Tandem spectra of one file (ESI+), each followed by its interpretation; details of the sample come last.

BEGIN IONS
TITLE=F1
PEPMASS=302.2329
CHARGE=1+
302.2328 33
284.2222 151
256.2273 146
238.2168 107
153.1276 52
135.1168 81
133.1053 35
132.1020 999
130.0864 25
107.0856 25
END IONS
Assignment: Level 3: related to the [M+H]+ ion of 3-hydroxydecanoyl alanine, CCCCCCCC(O)CC(=O)NC(C)C(=O)O, with +C3H6 (+42.0470 Da). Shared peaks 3, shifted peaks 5. Likely C16H31NO4, observed as [M+H]+. The formula is firmer than the structure. tR 6.0 min.
Fragment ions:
- 302.2328 C16H32NO4+ precursor
- 284.2222 C16H30NO3+ (H2O lost)
- 256.2273 C15H30NO2+ (CH2O2 lost)
- 238.2168 C15H28NO+ (CH2O2 + H2O lost)
- 153.1276 C10H17O+
- 135.1168 C10H15+
- 132.1020 C6H14NO2+
- 130.0864 C6H12NO2+
- 107.0856 C8H11+

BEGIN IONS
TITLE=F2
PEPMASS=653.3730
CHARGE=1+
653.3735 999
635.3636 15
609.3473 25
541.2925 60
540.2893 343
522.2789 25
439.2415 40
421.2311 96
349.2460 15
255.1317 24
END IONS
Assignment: Ion C30H54N4NaO10+, likely [M+Na]+ of C30H54N4O10; structure open. This ion alone may not settle the call. (p = 0.92). tR 6.2 min.
Fragment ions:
- 653.3735 C30H54N4NaO10+ precursor
- 635.3636 C30H52N4NaO9+ (H2O lost)
- 609.3473 C28H50N4NaO9+ (C2H4O lost)
- 540.2893 C24H43N3NaO9+
- 522.2789 C24H41N3NaO8+
- 255.1317 C10H20N2NaO4+

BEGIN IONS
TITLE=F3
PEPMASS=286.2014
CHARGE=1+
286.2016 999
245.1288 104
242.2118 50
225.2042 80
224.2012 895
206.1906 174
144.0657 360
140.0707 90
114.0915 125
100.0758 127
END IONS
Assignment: Ion formula C15H28NO4+; adduct and structure open. (p = 1.00). tR 6.0 min.
Fragment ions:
- 286.2016 C15H28NO4+ precursor
- 242.2118 C14H28NO2+ (CO2 lost)
- 224.2012 C14H26NO+ (CH2O3 lost)
- 206.1906 C14H24N+ (CH4O4 lost)
- 144.0657 C6H10NO3+
- 140.0707 C7H10NO2+
- 114.0915 C6H12NO+
- 100.0758 C5H10NO+

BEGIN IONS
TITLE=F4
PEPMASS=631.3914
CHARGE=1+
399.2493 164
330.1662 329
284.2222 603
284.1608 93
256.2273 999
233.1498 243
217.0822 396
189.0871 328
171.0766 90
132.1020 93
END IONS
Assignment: Ion C30H55N4O10+, likely [M+H]+ of C30H54N4O10; structure open. (p = 0.99). tR 6.2 min.
Fragment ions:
- 399.2493 C20H35N2O6+
- 330.1662 C14H24N3O6+
- 284.2222 C16H30NO3+
- 284.1608 C13H22N3O4+
- 256.2273 C15H30NO2+
- 233.1498 C10H21N2O4+
- 217.0822 C8H13N2O5+
- 189.0871 C7H13N2O4+
- 171.0766 C7H11N2O3+
- 132.1020 C6H14NO2+

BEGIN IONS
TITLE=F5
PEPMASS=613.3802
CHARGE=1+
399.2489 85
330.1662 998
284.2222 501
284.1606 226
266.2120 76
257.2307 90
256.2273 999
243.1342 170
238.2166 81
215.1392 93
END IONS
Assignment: Ion formula C30H53N4O9+; adduct and structure open. This ion alone may not settle the call. (p = 0.94). tR 6.2 min.
Fragment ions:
- 399.2489 C20H35N2O6+
- 330.1662 C14H24N3O6+
- 284.2222 C16H30NO3+
- 284.1606 C13H22N3O4+
- 266.2120 C16H28NO2+
- 256.2273 C15H30NO2+
- 243.1342 C11H19N2O4+
- 238.2166 C15H28NO+
- 215.1392 C10H19N2O3+

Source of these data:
Organism: Pseudomonas sp. GV091
MS platform: Q Exactive
Method: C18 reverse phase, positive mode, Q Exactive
Medium: R2A
Strain: Pseudomonas sp. GV091
Extract: methanol-water (1:1)
Material: culture supernatant
Title: Populus trees 153 microbial isolates
Keywords: Populus tree, Plant-microbiome
